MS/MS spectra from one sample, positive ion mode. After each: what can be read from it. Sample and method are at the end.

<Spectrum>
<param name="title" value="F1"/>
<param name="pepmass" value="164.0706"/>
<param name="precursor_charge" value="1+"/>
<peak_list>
<peak x="87.043" intensity="7" label="C4H7O2+"/>
<peak x="103.054" intensity="9" label="C8H7+"/>
<peak x="105.055" intensity="8"/>
<peak x="108.041" intensity="6"/>
<peak x="113.059" intensity="8"/>
<peak x="113.967" intensity="10"/>
<peak x="120.081" intensity="100" label="C8H10N+"/>
<peak x="121.083" intensity="11"/>
<peak x="131.054" intensity="7"/>
<peak x="131.995" intensity="11"/>
<peak x="133.006" intensity="9"/>
<peak x="138.091" intensity="10"/>
<peak x="141.976" intensity="8"/>
<peak x="146.061" intensity="6"/>
<peak x="153.047" intensity="10"/>
<peak x="154.057" intensity="12"/>
<peak x="164.072" intensity="54" label="C9H10NO2+ precursor"/>
</peak_list>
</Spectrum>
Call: C9H10NO2+; most likely C9H9NO2 as [M+H]+. No structure assigned. Confidence 0.96. Observed at 0.6 min.

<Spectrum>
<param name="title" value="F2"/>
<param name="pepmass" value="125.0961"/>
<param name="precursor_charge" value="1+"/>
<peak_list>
<peak x="79.055" intensity="7"/>
<peak x="81.070" intensity="25" label="C6H9+"/>
<peak x="82.065" intensity="8"/>
<peak x="83.088" intensity="9"/>
<peak x="84.963" intensity="11"/>
<peak x="97.101" intensity="35" label="C7H13+"/>
<peak x="98.975" intensity="5"/>
<peak x="107.086" intensity="28" label="C8H11+"/>
<peak x="125.096" intensity="100" label="C8H13O+ precursor"/>
</peak_list>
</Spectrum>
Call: Ion formula C8H13O+; adduct and structure open. Confidence 1.00. Observed at 2.5 min.
Chance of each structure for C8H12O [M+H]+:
4% 2,5,5-trimethylcyclopent-2-en-1-one, CC1=CCC(C)(C)C1=O
4% 2,3-Dimethyl-2-cyclohexen-1-one, CC1=C(C)C(=O)CCC1
3% 3,5-dimethylhexa-2,4-dienal, CC(C)=CC(C)=CC=O
3% CC1=C(C=O)C(C)CC1 (in silico)
86% something else

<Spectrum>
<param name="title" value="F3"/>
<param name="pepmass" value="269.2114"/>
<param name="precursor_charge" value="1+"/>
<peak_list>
<peak x="81.070" intensity="12" label="C6H9+"/>
<peak x="83.084" intensity="9"/>
<peak x="93.068" intensity="9"/>
<peak x="95.082" intensity="8"/>
<peak x="109.099" intensity="6"/>
<peak x="121.102" intensity="6"/>
<peak x="133.102" intensity="10"/>
<peak x="172.084" intensity="5"/>
<peak x="177.094" intensity="7"/>
<peak x="193.139" intensity="8"/>
<peak x="215.073" intensity="5"/>
<peak x="224.101" intensity="5"/>
<peak x="233.192" intensity="9"/>
<peak x="240.096" intensity="6"/>
<peak x="251.200" intensity="100" label="C16H27O2+"/>
<peak x="252.209" intensity="9"/>
<peak x="259.099" intensity="8"/>
<peak x="269.209" intensity="36" label="C16H29O3+ precursor"/>
</peak_list>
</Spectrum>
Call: Ion formula C16H29O3+; adduct and structure open. Confidence 0.99. Observed at 4.4 min.

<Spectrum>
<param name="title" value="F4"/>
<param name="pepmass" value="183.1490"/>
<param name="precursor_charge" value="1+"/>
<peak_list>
<peak x="75.029" intensity="3"/>
<peak x="77.004" intensity="4"/>
<peak x="83.088" intensity="4"/>
<peak x="85.064" intensity="14" label="C5H9O+"/>
<peak x="93.071" intensity="5"/>
<peak x="95.084" intensity="5"/>
<peak x="99.079" intensity="4"/>
<peak x="109.041" intensity="4"/>
<peak x="121.102" intensity="5"/>
<peak x="123.081" intensity="6" label="C8H11O+"/>
<peak x="125.059" intensity="10"/>
<peak x="141.090" intensity="3"/>
<peak x="155.070" intensity="4"/>
<peak x="156.138" intensity="100" label="C9H18NO+"/>
<peak x="157.019" intensity="3"/>
<peak x="157.140" intensity="3"/>
<peak x="160.057" intensity="6"/>
<peak x="183.150" intensity="53" label="C10H19N2O+ precursor"/>
</peak_list>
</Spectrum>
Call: C10H19N2O+; most likely C10H18N2O as [M+H]+. No structure assigned. Confidence 0.92. Observed at 3.0 min.

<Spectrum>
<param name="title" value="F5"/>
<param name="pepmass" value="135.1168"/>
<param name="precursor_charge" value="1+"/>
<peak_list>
<peak x="93.069" intensity="9" label="C7H9+"/>
<peak x="107.049" intensity="5"/>
<peak x="107.086" intensity="15" label="C8H11+"/>
<peak x="119.086" intensity="6" label="C9H11+"/>
<peak x="135.116" intensity="100" label="C10H15+ precursor"/>
</peak_list>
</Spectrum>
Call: Ion formula C10H15+; adduct and structure open. Confidence 0.99. Observed at 3.7 min.
